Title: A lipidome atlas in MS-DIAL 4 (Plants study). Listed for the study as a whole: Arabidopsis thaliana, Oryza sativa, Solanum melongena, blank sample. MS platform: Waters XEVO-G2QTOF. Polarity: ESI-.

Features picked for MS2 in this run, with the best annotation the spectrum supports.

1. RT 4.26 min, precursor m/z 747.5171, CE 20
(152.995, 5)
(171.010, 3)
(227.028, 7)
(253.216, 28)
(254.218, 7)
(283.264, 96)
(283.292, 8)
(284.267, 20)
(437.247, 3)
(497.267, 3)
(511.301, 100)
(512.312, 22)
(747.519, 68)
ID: phosphatidylglycerol (or its isomer BMP); PG 16:1_18:0; C40H77O10P; [M-H]-.
Assigned peaks: m/z 747.519 precursor; m/z 511.301 C24H48O9P-; m/z 283.264 C18H35O2-; m/z 253.216 C16H29O2-; m/z 152.995 C3H6O5P-

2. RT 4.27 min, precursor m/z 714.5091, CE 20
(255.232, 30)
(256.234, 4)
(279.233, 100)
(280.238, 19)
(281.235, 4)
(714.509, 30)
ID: C39H73NO8P-; most likely C39H74NO8P as [M-H]-. No structure assigned. Likely class: Glycerophospholipids.
Assigned peaks: m/z 714.509 precursor; m/z 279.233 C18H31O2-; m/z 255.232 C16H31O2-

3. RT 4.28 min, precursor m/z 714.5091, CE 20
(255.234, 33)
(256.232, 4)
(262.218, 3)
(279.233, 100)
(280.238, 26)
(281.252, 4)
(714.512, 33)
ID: C39H73NO8P-; most likely C39H74NO8P as [M-H]-. No structure assigned.
Assigned peaks: m/z 714.512 precursor; m/z 279.233 C18H31O2-; m/z 255.234 C16H31O2-

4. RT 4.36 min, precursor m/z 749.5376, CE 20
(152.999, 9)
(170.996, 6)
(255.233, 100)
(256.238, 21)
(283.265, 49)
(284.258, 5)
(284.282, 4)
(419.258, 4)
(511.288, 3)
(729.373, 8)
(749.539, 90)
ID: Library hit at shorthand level: PG 16:0_18:0 | C40H79O10P | [M-H]-.
Assigned peaks: m/z 749.539 precursor; m/z 419.258 C21H40O6P-; m/z 283.265 C18H35O2-; m/z 255.233 C16H31O2-

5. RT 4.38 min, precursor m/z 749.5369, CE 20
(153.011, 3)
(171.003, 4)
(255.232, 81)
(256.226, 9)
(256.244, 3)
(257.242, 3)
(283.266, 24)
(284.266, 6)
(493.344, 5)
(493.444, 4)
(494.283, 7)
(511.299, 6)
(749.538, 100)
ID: Lipid: PG 16:0_18:0 (C40H79O10P, [M-H]-).
Assigned peaks: m/z 749.538 precursor; m/z 255.232 C16H31O2-

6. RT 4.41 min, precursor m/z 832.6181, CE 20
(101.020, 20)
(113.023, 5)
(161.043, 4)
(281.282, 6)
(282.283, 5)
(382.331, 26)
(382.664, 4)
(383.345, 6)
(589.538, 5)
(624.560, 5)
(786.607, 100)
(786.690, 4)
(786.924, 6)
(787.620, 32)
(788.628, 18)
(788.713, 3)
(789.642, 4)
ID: Composition C45H86NO12-; not identified further.
Assigned peaks: m/z 788.628 C44H86NO10-; m/z 786.607 C44H84NO10-; m/z 624.560 C38H74NO5-; m/z 382.331 C23H44NO3-; m/z 113.023 C5H5O3-

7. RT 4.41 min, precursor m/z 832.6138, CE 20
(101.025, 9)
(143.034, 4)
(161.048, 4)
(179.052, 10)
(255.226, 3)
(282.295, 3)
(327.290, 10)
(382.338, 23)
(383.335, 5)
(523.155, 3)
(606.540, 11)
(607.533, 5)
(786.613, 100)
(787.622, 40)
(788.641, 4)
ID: Composition C45H86NO12-; not identified further.
Assigned peaks: m/z 786.613 C44H84NO10-; m/z 607.533 C38H71O5-; m/z 606.540 C42H70O2-•; m/z 327.290 C20H39O3-; m/z 101.025 C4H5O3-

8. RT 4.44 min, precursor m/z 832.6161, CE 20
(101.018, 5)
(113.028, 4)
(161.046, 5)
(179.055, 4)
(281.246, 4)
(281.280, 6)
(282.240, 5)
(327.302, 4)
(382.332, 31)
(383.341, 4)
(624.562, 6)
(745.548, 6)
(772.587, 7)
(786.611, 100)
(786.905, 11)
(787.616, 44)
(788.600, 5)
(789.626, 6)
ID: Composition C45H86NO12-; not identified further.
Assigned peaks: m/z 786.611 C44H84NO10-; m/z 745.548 C41H77O11-; m/z 382.332 C23H44NO3-; m/z 161.046 C6H9O5-

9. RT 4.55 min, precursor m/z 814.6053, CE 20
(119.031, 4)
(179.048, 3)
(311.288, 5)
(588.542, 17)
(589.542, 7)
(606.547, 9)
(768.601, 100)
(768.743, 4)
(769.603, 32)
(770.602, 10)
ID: Composition C45H84NO11-; not identified further. Likely class: Sphingolipids.
Assigned peaks: m/z 768.601 C44H82NO9-; m/z 606.547 C38H72NO4-; m/z 589.542 C35H73O6-

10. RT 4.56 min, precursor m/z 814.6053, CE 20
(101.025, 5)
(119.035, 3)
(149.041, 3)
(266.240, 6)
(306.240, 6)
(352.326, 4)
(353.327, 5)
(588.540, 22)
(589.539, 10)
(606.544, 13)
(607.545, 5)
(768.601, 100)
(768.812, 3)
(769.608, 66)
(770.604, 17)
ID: Composition C45H84NO11-; not identified further. Likely class: Sphingolipids.
Assigned peaks: m/z 769.608 C44H83NO9-•; m/z 768.601 C44H82NO9-; m/z 606.544 C38H72NO4-; m/z 589.539 C35H73O6-; m/z 101.025 C4H5O3-

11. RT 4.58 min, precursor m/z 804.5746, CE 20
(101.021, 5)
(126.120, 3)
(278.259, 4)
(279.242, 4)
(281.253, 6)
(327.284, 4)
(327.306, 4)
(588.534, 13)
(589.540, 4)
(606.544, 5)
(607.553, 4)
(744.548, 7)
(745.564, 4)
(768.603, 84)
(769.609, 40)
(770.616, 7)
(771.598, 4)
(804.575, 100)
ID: C44H83ClNO9-; most likely C44H83NO9 as [M+Cl]-. No structure assigned. Likely class: Sphingolipids.
Assigned peaks: m/z 804.575 precursor; m/z 769.609 C44H83NO9-•; m/z 768.603 C44H82NO9-; m/z 606.544 C38H72NO4-; m/z 589.540 C35H73O6-; m/z 588.534 C38H70NO3-; m/z 327.306 C24H39-; m/z 327.284 C21H40Cl-

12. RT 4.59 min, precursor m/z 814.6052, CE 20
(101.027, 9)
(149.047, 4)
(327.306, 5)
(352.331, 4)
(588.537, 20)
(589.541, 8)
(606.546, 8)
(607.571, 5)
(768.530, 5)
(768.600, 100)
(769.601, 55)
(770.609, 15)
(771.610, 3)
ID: Composition C45H84NO11-; not identified further.
Assigned peaks: m/z 768.600 C44H82NO9-; m/z 606.546 C38H72NO4-; m/z 588.537 C38H70NO3-; m/z 327.306 C24H39-

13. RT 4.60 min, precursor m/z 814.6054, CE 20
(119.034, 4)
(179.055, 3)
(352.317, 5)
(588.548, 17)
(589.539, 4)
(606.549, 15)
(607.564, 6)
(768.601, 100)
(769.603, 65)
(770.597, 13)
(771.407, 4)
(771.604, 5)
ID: Composition C45H84NO11-; not identified further.
Assigned peaks: m/z 769.603 C44H83NO9-•; m/z 768.601 C44H82NO9-; m/z 607.564 C39H75O4-; m/z 589.539 C35H73O6-

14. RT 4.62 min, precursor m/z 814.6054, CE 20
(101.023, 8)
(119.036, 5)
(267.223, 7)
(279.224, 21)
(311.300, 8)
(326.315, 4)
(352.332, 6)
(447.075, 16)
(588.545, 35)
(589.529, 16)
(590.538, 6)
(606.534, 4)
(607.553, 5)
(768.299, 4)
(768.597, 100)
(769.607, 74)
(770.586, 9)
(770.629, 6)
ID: Composition C45H84NO11-; not identified further.
Assigned peaks: m/z 769.607 C44H83NO9-•; m/z 768.597 C44H82NO9-; m/z 590.538 C34H72NO6-; m/z 588.545 C39H72O3-•

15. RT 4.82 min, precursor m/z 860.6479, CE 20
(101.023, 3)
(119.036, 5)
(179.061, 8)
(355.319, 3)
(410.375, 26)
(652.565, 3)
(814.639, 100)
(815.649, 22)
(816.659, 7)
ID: Composition C47H90NO12-; not identified further. Likely class: Sphingolipids.
Assigned peaks: m/z 816.659 C46H90NO10-; m/z 814.639 C46H88NO10-

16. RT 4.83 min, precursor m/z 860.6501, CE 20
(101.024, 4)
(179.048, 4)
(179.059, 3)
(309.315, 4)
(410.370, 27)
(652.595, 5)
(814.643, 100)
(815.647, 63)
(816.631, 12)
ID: Composition C47H90NO12-; not identified further.
Assigned peaks: m/z 814.643 C46H88NO10-

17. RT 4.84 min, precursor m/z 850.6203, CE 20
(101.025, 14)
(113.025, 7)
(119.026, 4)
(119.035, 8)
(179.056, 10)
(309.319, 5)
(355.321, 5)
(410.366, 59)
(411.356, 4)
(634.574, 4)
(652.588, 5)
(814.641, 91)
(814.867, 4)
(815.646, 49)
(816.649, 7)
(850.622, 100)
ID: Lipid HexCer 40:1;O4 (C46H89NO10, [M+Cl]-); chains and positions are not fixed.
Assigned peaks: m/z 850.622 precursor; m/z 814.641 C46H88NO10-; m/z 652.588 C40H78NO5-; m/z 634.574 C40H76NO4-; m/z 355.321 C22H43O3-; m/z 179.056 C6H11O6-; m/z 119.035 C4H7O4-; m/z 119.026 C5H8ClO-; m/z 113.025 C5H5O3-; m/z 101.025 C4H5O3-

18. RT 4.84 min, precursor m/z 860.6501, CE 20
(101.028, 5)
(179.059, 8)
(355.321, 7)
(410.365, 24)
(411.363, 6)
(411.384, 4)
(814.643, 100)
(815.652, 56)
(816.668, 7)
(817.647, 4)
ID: Composition C47H90NO12-; not identified further. Likely class: Sphingolipids.
Assigned peaks: m/z 814.643 C46H88NO10-; m/z 411.384 C26H51O3-; m/z 411.363 C29H47O-; m/z 410.365 C25H48NO3-; m/z 355.321 C22H43O3-

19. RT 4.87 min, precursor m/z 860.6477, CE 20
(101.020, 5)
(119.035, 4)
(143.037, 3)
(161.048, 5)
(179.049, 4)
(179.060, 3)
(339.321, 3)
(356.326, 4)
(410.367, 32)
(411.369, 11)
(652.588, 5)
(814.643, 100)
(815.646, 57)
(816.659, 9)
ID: Composition C47H90NO12-; not identified further. Likely class: Sphingolipids.
Assigned peaks: m/z 816.659 C46H90NO10-; m/z 814.643 C46H88NO10-; m/z 652.588 C40H78NO5-; m/z 119.035 C4H7O4-

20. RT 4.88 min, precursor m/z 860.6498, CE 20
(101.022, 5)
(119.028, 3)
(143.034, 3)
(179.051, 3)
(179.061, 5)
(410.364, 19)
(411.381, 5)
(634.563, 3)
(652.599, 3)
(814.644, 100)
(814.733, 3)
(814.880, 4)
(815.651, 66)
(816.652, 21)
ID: Composition C47H90NO12-; not identified further. Likely class: Sphingolipids.
Assigned peaks: m/z 814.644 C46H88NO10-; m/z 410.364 C25H48NO3-
